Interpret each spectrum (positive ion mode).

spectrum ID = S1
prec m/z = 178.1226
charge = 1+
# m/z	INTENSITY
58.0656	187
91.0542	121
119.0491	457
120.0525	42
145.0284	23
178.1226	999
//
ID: Ion formula C11H16NO+; adduct and structure open. Likely class: Benzene and substituted derivatives. (p = 1.00). Retention time: 2.6 min.
Structure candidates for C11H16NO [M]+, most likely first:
- (3-formylphenyl)methyl-trimethylazanium, C[N+](C)(C)Cc1cccc(C=O)c1, p=0.34
- (2-formylphenyl)methyl-trimethylazanium, C[N+](C)(C)Cc1ccccc1C=O, p=0.27
- trimethyl(phenacyl)azanium, C[N+](C)(C)CC(=O)c1ccccc1, p=0.16
- (4-formylphenyl)methyl-trimethylazanium, C[N+](C)(C)Cc1ccc(C=O)cc1, p=0.04
- none of these, p=0.19
Peaks:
- 58.0656 C3H8N+
- 91.0542 C7H7+ loss of C4H9NO
- 119.0491 C8H7O+ loss of C3H9N
- 178.1226 C11H16NO+ (precursor)

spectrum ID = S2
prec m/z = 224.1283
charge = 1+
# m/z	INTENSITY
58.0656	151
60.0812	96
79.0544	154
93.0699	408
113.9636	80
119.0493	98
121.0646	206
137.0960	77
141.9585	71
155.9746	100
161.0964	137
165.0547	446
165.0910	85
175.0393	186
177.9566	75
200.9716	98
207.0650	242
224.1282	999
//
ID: Ion formula C12H18NO3+; adduct and structure open. (p = 1.00). Retention time: 2.6 min.
Peaks:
- 58.0656 C3H8N+
- 60.0812 C3H10N+
- 79.0544 C6H7+
- 93.0699 C7H9+
- 119.0493 C8H7O+
- 121.0646 C8H9O+
- 137.0960 C9H13O+ loss of C3H5NO2
- 161.0964 C11H13O+ loss of CH5NO2
- 165.0547 C9H9O3+ loss of C3H9N
- 165.0910 C10H13O2+ loss of C2H5NO
- 224.1282 C12H18NO3+ (precursor)

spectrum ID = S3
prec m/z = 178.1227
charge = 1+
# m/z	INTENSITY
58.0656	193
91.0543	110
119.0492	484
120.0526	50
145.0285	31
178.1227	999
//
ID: Ion formula C11H16NO+; adduct and structure open. Likely class: Benzene and substituted derivatives. (p = 1.00). Retention time: 2.7 min.
Structure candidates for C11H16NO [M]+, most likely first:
- (3-formylphenyl)methyl-trimethylazanium, C[N+](C)(C)Cc1cccc(C=O)c1, p=0.34
- (2-formylphenyl)methyl-trimethylazanium, C[N+](C)(C)Cc1ccccc1C=O, p=0.27
- trimethyl(phenacyl)azanium, C[N+](C)(C)CC(=O)c1ccccc1, p=0.16
- (4-formylphenyl)methyl-trimethylazanium, C[N+](C)(C)Cc1ccc(C=O)cc1, p=0.04
- none of these, p=0.19
Peaks:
- 58.0656 C3H8N+
- 91.0543 C7H7+ loss of C4H9NO
- 119.0492 C8H7O+ loss of C3H9N
- 178.1227 C11H16NO+ (precursor)

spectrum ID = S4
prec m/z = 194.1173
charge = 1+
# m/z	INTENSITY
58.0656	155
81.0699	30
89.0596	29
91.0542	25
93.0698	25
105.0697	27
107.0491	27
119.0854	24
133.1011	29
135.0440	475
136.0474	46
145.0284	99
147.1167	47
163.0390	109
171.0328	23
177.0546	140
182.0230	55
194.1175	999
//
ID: Ion formula C11H16NO2+; adduct and structure open. (p = 1.00). Retention time: 2.8 min.
Structure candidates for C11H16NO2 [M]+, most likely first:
- (4-carboxyphenyl)methyl-trimethylazanium, C[N+](C)(C)Cc1ccc(C(=O)O)cc1, p=0.15
- none of these, p=0.85
Peaks:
- 58.0656 C3H8N+
- 81.0699 C6H9+
- 91.0542 C7H7+
- 93.0698 C7H9+
- 105.0697 C8H9+ loss of C3H7NO2
- 107.0491 C7H7O+ loss of C4H9NO
- 119.0854 C9H11+ loss of C2H5NO2
- 133.1011 C10H13+ loss of CH3NO2
- 135.0440 C8H7O2+ loss of C3H9N
- 194.1175 C11H16NO2+ (precursor)

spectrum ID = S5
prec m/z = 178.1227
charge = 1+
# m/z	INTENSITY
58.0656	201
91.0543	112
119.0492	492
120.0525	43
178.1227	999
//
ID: Ion formula C11H16NO+; adduct and structure open. Likely class: Benzene and substituted derivatives. (p = 1.00). Retention time: 2.9 min.
Structure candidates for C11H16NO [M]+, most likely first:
- (3-formylphenyl)methyl-trimethylazanium, C[N+](C)(C)Cc1cccc(C=O)c1, p=0.34
- (2-formylphenyl)methyl-trimethylazanium, C[N+](C)(C)Cc1ccccc1C=O, p=0.27
- trimethyl(phenacyl)azanium, C[N+](C)(C)CC(=O)c1ccccc1, p=0.16
- (4-formylphenyl)methyl-trimethylazanium, C[N+](C)(C)Cc1ccc(C=O)cc1, p=0.04
- none of these, p=0.19
Peaks:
- 58.0656 C3H8N+
- 91.0543 C7H7+ loss of C4H9NO
- 119.0492 C8H7O+ loss of C3H9N
- 178.1227 C11H16NO+ (precursor)

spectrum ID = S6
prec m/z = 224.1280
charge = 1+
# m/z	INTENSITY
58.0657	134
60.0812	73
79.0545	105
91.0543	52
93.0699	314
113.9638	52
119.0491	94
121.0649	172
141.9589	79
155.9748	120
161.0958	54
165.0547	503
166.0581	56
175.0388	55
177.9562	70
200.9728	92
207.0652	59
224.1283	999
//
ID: Ion formula C12H18NO3+; adduct and structure open. (p = 1.00). Retention time: 3.0 min.
Peaks:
- 58.0657 C3H8N+
- 60.0812 C3H10N+
- 79.0545 C6H7+
- 91.0543 C7H7+
- 93.0699 C7H9+
- 119.0491 C8H7O+
- 121.0649 C8H9O+
- 161.0958 C11H13O+ loss of CH5NO2
- 165.0547 C9H9O3+ loss of C3H9N
- 224.1283 C12H18NO3+ (precursor)

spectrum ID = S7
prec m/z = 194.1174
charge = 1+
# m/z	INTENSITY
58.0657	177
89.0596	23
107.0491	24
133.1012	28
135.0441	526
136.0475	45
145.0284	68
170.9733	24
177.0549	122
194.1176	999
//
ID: Ion formula C11H16NO2+; adduct and structure open. (p = 1.00). Retention time: 3.0 min.
Structure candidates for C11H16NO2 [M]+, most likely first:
- (4-carboxyphenyl)methyl-trimethylazanium, C[N+](C)(C)Cc1ccc(C(=O)O)cc1, p=0.15
- none of these, p=0.85
Peaks:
- 58.0657 C3H8N+
- 107.0491 C7H7O+ loss of C4H9NO
- 133.1012 C10H13+ loss of CH3NO2
- 135.0441 C8H7O2+ loss of C3H9N
- 194.1176 C11H16NO2+ (precursor)

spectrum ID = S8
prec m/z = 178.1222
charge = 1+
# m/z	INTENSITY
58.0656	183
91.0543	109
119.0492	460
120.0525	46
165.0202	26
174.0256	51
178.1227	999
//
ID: Ion formula C11H16NO+; adduct and structure open. Likely class: Benzene and substituted derivatives. (p = 1.00). Retention time: 3.1 min.
Structure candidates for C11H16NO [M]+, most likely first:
- (3-formylphenyl)methyl-trimethylazanium, C[N+](C)(C)Cc1cccc(C=O)c1, p=0.34
- (2-formylphenyl)methyl-trimethylazanium, C[N+](C)(C)Cc1ccccc1C=O, p=0.27
- trimethyl(phenacyl)azanium, C[N+](C)(C)CC(=O)c1ccccc1, p=0.16
- (4-formylphenyl)methyl-trimethylazanium, C[N+](C)(C)Cc1ccc(C=O)cc1, p=0.04
- none of these, p=0.19
Peaks:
- 58.0656 C3H8N+
- 91.0543 C7H7+ loss of C4H9NO
- 119.0492 C8H7O+ loss of C3H9N
- 178.1227 C11H16NO+ (precursor)

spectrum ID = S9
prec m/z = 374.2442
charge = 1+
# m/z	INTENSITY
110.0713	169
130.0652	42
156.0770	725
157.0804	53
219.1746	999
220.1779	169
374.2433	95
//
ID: Likely formula C21H31N3O3 ([M+H]+, ion C21H32N3O3+). Likely class: Carboxylic acids and derivatives. (p = 0.98). Retention time: 3.2 min.
Structure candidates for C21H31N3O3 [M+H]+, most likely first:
- CC(C)(C)c1cc(CNC(Cc2cnc[nH]2)C(=O)O)cc(C(C)(C)C)c1O (in silico), p=0.20
- none of these, p=0.80
Peaks:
- 110.0713 C5H8N3+
- 130.0652 C9H8N+
- 156.0770 C6H10N3O2+
- 219.1746 C15H23O+
- 374.2433 C21H32N3O3+ (precursor)

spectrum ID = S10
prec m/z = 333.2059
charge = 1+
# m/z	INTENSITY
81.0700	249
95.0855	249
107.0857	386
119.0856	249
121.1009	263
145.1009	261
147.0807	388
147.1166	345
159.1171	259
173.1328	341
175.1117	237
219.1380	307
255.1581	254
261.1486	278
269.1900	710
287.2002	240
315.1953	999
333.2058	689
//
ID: Ion formula C20H29O4+; adduct and structure open. (p = 1.00). Retention time: 3.2 min.
Peaks:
- 81.0700 C6H9+
- 95.0855 C7H11+
- 107.0857 C8H11+
- 119.0856 C9H11+
- 121.1009 C9H13+
- 145.1009 C11H13+
- 147.0807 C10H11O+
- 147.1166 C11H15+
- 159.1171 C12H15+
- 173.1328 C13H17+
- 175.1117 C12H15O+
- 219.1380 C14H19O2+
- 255.1581 C14H23O4+ loss of C6H6
- 261.1486 C16H21O3+ loss of C4H8O
- 269.1900 C19H25O+ loss of CH2O2 + H2O
- 287.2002 C19H27O2+ loss of CH2O2
- 315.1953 C20H27O3+ loss of H2O
- 333.2058 C20H29O4+ (precursor)

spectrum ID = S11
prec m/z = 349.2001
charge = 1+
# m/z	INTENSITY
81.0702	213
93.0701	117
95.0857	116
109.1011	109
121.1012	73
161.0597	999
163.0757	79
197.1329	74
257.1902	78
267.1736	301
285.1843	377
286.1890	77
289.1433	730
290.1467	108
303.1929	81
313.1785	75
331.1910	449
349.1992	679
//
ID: Ion formula C20H29O5+; adduct and structure open. (p = 1.00). Retention time: 3.2 min.
Peaks:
- 81.0702 C6H9+
- 93.0701 C7H9+
- 95.0857 C7H11+
- 109.1011 C8H13+
- 121.1012 C9H13+
- 161.0597 C10H9O2+
- 163.0757 C10H11O2+
- 197.1329 C15H17+
- 257.1902 C18H25O+ loss of C2H4O4
- 267.1736 C19H23O+ loss of CH6O4
- 285.1843 C19H25O2+ loss of CH2O2 + H2O
- 289.1433 C17H21O4+ loss of C3H8O
- 313.1785 C20H25O3+ loss of 2 H2O
- 331.1910 C20H27O4+ loss of H2O
- 349.1992 C20H29O5+ (precursor)

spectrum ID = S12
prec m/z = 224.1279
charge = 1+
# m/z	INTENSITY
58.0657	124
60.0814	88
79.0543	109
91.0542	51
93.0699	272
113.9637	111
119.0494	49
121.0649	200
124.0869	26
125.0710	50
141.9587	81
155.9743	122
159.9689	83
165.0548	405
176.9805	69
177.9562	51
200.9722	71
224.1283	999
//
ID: Ion formula C12H18NO3+; adduct and structure open. (p = 1.00). Retention time: 3.2 min.
Peaks:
- 58.0657 C3H8N+
- 60.0814 C3H10N+
- 79.0543 C6H7+
- 91.0542 C7H7+
- 93.0699 C7H9+
- 119.0494 C8H7O+
- 121.0649 C8H9O+
- 165.0548 C9H9O3+ loss of C3H9N
- 224.1283 C12H18NO3+ (precursor)

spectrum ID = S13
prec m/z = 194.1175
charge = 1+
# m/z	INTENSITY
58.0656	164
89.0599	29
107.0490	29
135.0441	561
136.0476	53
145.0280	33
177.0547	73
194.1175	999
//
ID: Ion formula C11H16NO2+; adduct and structure open. (p = 1.00). Retention time: 3.3 min.
Structure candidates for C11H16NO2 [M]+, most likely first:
- (4-carboxyphenyl)methyl-trimethylazanium, C[N+](C)(C)Cc1ccc(C(=O)O)cc1, p=0.15
- none of these, p=0.85
Peaks:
- 58.0656 C3H8N+
- 107.0490 C7H7O+ loss of C4H9NO
- 135.0441 C8H7O2+ loss of C3H9N
- 194.1175 C11H16NO2+ (precursor)

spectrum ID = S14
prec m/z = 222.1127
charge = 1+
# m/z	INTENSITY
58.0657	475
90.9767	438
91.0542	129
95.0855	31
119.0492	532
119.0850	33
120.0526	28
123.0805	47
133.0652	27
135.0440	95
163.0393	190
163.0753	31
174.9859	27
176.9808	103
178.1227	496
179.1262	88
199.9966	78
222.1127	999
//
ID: Ion formula C12H16NO3+; adduct and structure open. (p = 1.00). Retention time: 3.4 min.
Structure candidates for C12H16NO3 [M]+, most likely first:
- C[N+](C)(C)CC(=O)c1ccc(C(=O)O)cc1 (in silico), p=0.09
- C[N+](C)(C)C(C(=O)O)C(=O)c1ccccc1 (in silico), p=0.07
- none of these, p=0.84
Peaks:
- 58.0657 C3H8N+
- 91.0542 C7H7+
- 95.0855 C7H11+
- 119.0492 C8H7O+
- 119.0850 C9H11+
- 123.0805 C8H11O+ loss of C4H5NO2
- 133.0652 C9H9O+ loss of C3H7NO2
- 135.0440 C8H7O2+ loss of C4H9NO
- 163.0393 C9H7O3+ loss of C3H9N
- 163.0753 C10H11O2+ loss of C2H5NO
- 178.1227 C11H16NO+ loss of CO2
- 222.1127 C12H16NO3+ (precursor)

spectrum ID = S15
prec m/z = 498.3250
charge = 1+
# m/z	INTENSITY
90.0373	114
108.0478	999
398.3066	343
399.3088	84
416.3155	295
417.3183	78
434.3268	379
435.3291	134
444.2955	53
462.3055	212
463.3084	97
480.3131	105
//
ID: Likely formula C27H47NO5S ([M+H]+, ion C27H48NO5S+). (p = 0.92). Retention time: 3.4 min.
Structure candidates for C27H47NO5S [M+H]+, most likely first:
- CC(CCC(=O)NCCS(C)=O)C1CCC2C3C(O)CC4CC(O)CCC4(C)C3CC(O)C12C, p=0.19
- CC(CCC(=O)NCCS(C)=O)C1CCC2C3C(O)C(O)C4CC(O)CCC4(C)C3CCC12C (in silico), p=0.11
- none of these, p=0.70
Peaks:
- 90.0373 C3H8NS+
- 108.0478 C3H10NOS+
- 416.3155 C26H42NO3+ loss of CH6O2S
- 444.2955 C27H42NO2S+ loss of 3 H2O
- 462.3055 C27H44NO3S+ loss of 2 H2O
- 480.3131 C27H46NO4S+ loss of H2O

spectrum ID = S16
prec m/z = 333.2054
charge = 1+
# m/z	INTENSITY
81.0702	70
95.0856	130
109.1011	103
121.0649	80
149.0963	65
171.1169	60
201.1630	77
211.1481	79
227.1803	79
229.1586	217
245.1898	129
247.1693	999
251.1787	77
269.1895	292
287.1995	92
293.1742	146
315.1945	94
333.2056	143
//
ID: Ion formula C20H29O4+; adduct and structure open. (p = 1.00). Retention time: 3.5 min.
Peaks:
- 81.0702 C6H9+
- 95.0856 C7H11+
- 109.1011 C8H13+
- 121.0649 C8H9O+
- 149.0963 C10H13O+
- 171.1169 C13H15+
- 201.1630 C15H21+
- 211.1481 C16H19+
- 227.1803 C17H23+
- 229.1586 C16H21O+
- 245.1898 C17H25O+ loss of C3H4O3
- 247.1693 C16H23O2+ loss of C4H6O2
- 251.1787 C19H23+ loss of CH6O4
- 269.1895 C19H25O+ loss of CH2O2 + H2O
- 287.1995 C19H27O2+ loss of CH2O2
- 293.1742 C17H25O4+ loss of C3H4
- 315.1945 C20H27O3+ loss of H2O
- 333.2056 C20H29O4+ (precursor)

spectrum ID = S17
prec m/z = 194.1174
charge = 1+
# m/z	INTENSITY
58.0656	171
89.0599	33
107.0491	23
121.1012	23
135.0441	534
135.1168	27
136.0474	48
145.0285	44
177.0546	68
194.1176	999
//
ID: Ion formula C11H16NO2+; adduct and structure open. (p = 1.00). Retention time: 3.5 min.
Structure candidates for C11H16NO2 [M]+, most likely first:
- (4-carboxyphenyl)methyl-trimethylazanium, C[N+](C)(C)Cc1ccc(C(=O)O)cc1, p=0.15
- none of these, p=0.85
Peaks:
- 58.0656 C3H8N+
- 107.0491 C7H7O+ loss of C4H9NO
- 121.1012 C9H13+ loss of C2H3NO2
- 135.0441 C8H7O2+ loss of C3H9N
- 135.1168 C10H15+ loss of CHNO2
- 194.1176 C11H16NO2+ (precursor)

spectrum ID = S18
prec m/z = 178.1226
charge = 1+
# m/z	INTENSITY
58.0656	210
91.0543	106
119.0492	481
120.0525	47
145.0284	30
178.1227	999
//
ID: Ion formula C11H16NO+; adduct and structure open. Likely class: Benzene and substituted derivatives. (p = 1.00). Retention time: 3.5 min.
Structure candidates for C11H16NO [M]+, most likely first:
- (3-formylphenyl)methyl-trimethylazanium, C[N+](C)(C)Cc1cccc(C=O)c1, p=0.34
- (2-formylphenyl)methyl-trimethylazanium, C[N+](C)(C)Cc1ccccc1C=O, p=0.27
- trimethyl(phenacyl)azanium, C[N+](C)(C)CC(=O)c1ccccc1, p=0.16
- (4-formylphenyl)methyl-trimethylazanium, C[N+](C)(C)Cc1ccc(C=O)cc1, p=0.04
- none of these, p=0.19
Peaks:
- 58.0656 C3H8N+
- 91.0543 C7H7+ loss of C4H9NO
- 119.0492 C8H7O+ loss of C3H9N
- 178.1227 C11H16NO+ (precursor)

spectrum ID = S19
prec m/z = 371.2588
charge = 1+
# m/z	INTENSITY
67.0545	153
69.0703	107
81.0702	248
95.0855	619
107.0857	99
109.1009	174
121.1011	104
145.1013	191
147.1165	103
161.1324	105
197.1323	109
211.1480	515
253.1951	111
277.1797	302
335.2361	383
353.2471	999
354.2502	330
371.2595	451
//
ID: Ion formula C24H35O3+; adduct and structure open. Likely class: Steroids and steroid derivatives. (p = 1.00). Retention time: 3.5 min.
Peaks:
- 67.0545 C5H7+
- 69.0703 C5H9+
- 81.0702 C6H9+
- 95.0855 C7H11+
- 107.0857 C8H11+
- 109.1009 C8H13+
- 121.1011 C9H13+
- 145.1013 C11H13+
- 147.1165 C11H15+
- 161.1324 C12H17+
- 197.1323 C15H17+
- 211.1480 C16H19+
- 253.1951 C19H25+
- 277.1797 C17H25O3+ loss of C7H10
- 335.2361 C24H31O+ loss of 2 H2O
- 353.2471 C24H33O2+ loss of H2O
- 371.2595 C24H35O3+ (precursor)

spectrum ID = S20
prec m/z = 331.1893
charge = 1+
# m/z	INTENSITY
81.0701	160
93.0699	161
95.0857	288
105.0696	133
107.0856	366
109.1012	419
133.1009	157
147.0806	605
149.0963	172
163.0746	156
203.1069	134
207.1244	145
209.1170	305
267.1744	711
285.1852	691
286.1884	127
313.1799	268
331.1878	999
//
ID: Ion formula C20H27O4+; adduct and structure open. (p = 0.99). Retention time: 3.5 min.
Peaks:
- 81.0701 C6H9+
- 93.0699 C7H9+
- 95.0857 C7H11+
- 105.0696 C8H9+
- 107.0856 C8H11+
- 109.1012 C8H13+
- 133.1009 C10H13+
- 147.0806 C10H11O+
- 149.0963 C10H13O+
- 163.0746 C10H11O2+
- 203.1069 C13H15O2+
- 209.1170 C12H17O3+
- 267.1744 C19H23O+ loss of CH2O2 + H2O
- 285.1852 C19H25O2+ loss of CH2O2
- 313.1799 C20H25O3+ loss of H2O
- 331.1878 C20H27O4+ (precursor)

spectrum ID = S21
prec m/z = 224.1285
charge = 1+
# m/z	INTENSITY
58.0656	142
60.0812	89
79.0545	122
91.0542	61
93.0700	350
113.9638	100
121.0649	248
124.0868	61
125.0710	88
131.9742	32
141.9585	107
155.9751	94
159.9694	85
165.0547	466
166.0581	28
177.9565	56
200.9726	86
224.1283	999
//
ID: Ion formula C12H18NO3+; adduct and structure open. (p = 1.00). Retention time: 3.6 min.
Peaks:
- 58.0656 C3H8N+
- 60.0812 C3H10N+
- 79.0545 C6H7+
- 91.0542 C7H7+
- 93.0700 C7H9+
- 121.0649 C8H9O+
- 165.0547 C9H9O3+ loss of C3H9N
- 224.1283 C12H18NO3+ (precursor)

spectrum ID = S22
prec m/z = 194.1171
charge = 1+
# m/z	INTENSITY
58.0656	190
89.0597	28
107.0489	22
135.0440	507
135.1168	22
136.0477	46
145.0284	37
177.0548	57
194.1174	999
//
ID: Ion formula C11H16NO2+; adduct and structure open. (p = 1.00). Retention time: 3.6 min.
Structure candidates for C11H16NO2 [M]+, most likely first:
- (4-carboxyphenyl)methyl-trimethylazanium, C[N+](C)(C)Cc1ccc(C(=O)O)cc1, p=0.15
- none of these, p=0.85
Peaks:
- 58.0656 C3H8N+
- 107.0489 C7H7O+ loss of C4H9NO
- 135.0440 C8H7O2+ loss of C3H9N
- 135.1168 C10H15+ loss of CHNO2
- 194.1174 C11H16NO2+ (precursor)

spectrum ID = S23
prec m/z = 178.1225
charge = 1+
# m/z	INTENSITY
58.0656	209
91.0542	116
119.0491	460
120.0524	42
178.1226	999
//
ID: Ion formula C11H16NO+; adduct and structure open. Likely class: Benzene and substituted derivatives. (p = 1.00). Retention time: 3.6 min.
Structure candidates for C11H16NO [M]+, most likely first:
- (3-formylphenyl)methyl-trimethylazanium, C[N+](C)(C)Cc1cccc(C=O)c1, p=0.34
- (2-formylphenyl)methyl-trimethylazanium, C[N+](C)(C)Cc1ccccc1C=O, p=0.27
- trimethyl(phenacyl)azanium, C[N+](C)(C)CC(=O)c1ccccc1, p=0.16
- (4-formylphenyl)methyl-trimethylazanium, C[N+](C)(C)Cc1ccc(C=O)cc1, p=0.04
- none of these, p=0.19
Peaks:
- 58.0656 C3H8N+
- 91.0542 C7H7+ loss of C4H9NO
- 119.0491 C8H7O+ loss of C3H9N
- 178.1226 C11H16NO+ (precursor)

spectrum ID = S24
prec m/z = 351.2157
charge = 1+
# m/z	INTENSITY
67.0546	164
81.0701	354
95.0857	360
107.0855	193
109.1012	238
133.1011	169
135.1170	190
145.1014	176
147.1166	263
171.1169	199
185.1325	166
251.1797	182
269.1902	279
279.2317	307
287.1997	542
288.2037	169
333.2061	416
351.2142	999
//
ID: Likely formula C20H30O5 ([M+H]+, ion C20H31O5+). (p = 0.82). Retention time: 3.7 min.
Peaks:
- 67.0546 C5H7+
- 81.0701 C6H9+
- 95.0857 C7H11+
- 107.0855 C8H11+
- 109.1012 C8H13+
- 133.1011 C10H13+
- 135.1170 C10H15+
- 145.1014 C11H13+
- 147.1166 C11H15+
- 171.1169 C13H15+
- 185.1325 C14H17+
- 251.1797 C19H23+
- 269.1902 C19H25O+ loss of CH6O4
- 279.2317 C18H31O2+ loss of C2O3
- 287.1997 C19H27O2+ loss of CH2O2 + H2O
- 333.2061 C20H29O4+ loss of H2O
- 351.2142 C20H31O5+ (precursor)

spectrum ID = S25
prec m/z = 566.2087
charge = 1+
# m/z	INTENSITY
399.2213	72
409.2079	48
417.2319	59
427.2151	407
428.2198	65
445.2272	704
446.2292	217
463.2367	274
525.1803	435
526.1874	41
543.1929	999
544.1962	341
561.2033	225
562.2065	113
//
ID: No annotation. Retention time: 3.8 min.

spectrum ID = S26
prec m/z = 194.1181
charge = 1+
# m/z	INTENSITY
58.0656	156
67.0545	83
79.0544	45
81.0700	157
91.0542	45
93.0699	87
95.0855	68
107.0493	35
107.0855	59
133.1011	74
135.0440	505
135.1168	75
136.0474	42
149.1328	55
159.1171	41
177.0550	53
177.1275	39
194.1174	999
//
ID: Ion formula C11H16NO2+; adduct and structure open. (p = 1.00). Retention time: 3.8 min.
Structure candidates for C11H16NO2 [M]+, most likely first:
- (4-carboxyphenyl)methyl-trimethylazanium, C[N+](C)(C)Cc1ccc(C(=O)O)cc1, p=0.30
- none of these, p=0.70
Peaks:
- 58.0656 C3H8N+
- 67.0545 C5H7+
- 79.0544 C6H7+
- 81.0700 C6H9+
- 91.0542 C7H7+
- 93.0699 C7H9+
- 95.0855 C7H11+ loss of C4H5NO2
- 107.0493 C7H7O+ loss of C4H9NO
- 107.0855 C8H11+ loss of C3H5NO2
- 133.1011 C10H13+ loss of CH3NO2
- 135.0440 C8H7O2+ loss of C3H9N
- 135.1168 C10H15+ loss of CHNO2
- 194.1174 C11H16NO2+ (precursor)

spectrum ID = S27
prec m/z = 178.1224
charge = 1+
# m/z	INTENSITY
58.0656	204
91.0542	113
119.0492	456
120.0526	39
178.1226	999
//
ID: Ion formula C11H16NO+; adduct and structure open. (p = 1.00). Retention time: 3.8 min.
Structure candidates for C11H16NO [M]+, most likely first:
- (3-formylphenyl)methyl-trimethylazanium, C[N+](C)(C)Cc1cccc(C=O)c1, p=0.34
- (2-formylphenyl)methyl-trimethylazanium, C[N+](C)(C)Cc1ccccc1C=O, p=0.27
- trimethyl(phenacyl)azanium, C[N+](C)(C)CC(=O)c1ccccc1, p=0.16
- (4-formylphenyl)methyl-trimethylazanium, C[N+](C)(C)Cc1ccc(C=O)cc1, p=0.04
- none of these, p=0.19
Peaks:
- 58.0656 C3H8N+
- 91.0542 C7H7+ loss of C4H9NO
- 119.0492 C8H7O+ loss of C3H9N
- 178.1226 C11H16NO+ (precursor)

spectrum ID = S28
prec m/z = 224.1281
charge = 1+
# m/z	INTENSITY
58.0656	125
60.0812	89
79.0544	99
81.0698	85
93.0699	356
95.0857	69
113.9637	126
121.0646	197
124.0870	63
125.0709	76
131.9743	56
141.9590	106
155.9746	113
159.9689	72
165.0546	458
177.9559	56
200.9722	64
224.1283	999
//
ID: Ion formula C12H18NO3+; adduct and structure open. (p = 1.00). Retention time: 3.9 min.
Peaks:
- 58.0656 C3H8N+
- 60.0812 C3H10N+
- 79.0544 C6H7+
- 81.0698 C6H9+
- 93.0699 C7H9+
- 95.0857 C7H11+
- 121.0646 C8H9O+
- 165.0546 C9H9O3+ loss of C3H9N
- 224.1283 C12H18NO3+ (precursor)

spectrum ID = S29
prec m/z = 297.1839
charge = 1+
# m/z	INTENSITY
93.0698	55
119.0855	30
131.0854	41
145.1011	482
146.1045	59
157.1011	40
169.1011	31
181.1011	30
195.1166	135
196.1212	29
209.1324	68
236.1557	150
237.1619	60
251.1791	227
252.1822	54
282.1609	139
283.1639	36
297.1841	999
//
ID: Ion formula C20H25O2+; adduct and structure open. Likely class: Prenol lipids. (p = 1.00). Retention time: 4.0 min.
Peaks:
- 93.0698 C7H9+
- 119.0855 C9H11+
- 131.0854 C10H11+
- 145.1011 C11H13+
- 157.1011 C12H13+
- 169.1011 C13H13+
- 181.1011 C14H13+
- 195.1166 C15H15+
- 209.1324 C16H17+ loss of C4H8O2
- 236.1557 C18H20+•
- 251.1791 C19H23+ loss of CH2O2
- 282.1609 C19H22O2+•
- 297.1841 C20H25O2+ (precursor)

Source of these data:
Organism: Mus musculus
Mass spectrometer: Q Exactive
Preparation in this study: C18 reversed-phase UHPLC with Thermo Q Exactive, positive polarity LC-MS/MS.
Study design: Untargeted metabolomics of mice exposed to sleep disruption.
Strain: C57BL/6N
Treatment: sleep disruption (group not specified)
Method: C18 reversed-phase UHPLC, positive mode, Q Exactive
Dataset: ONR MouseStudy
MassIVE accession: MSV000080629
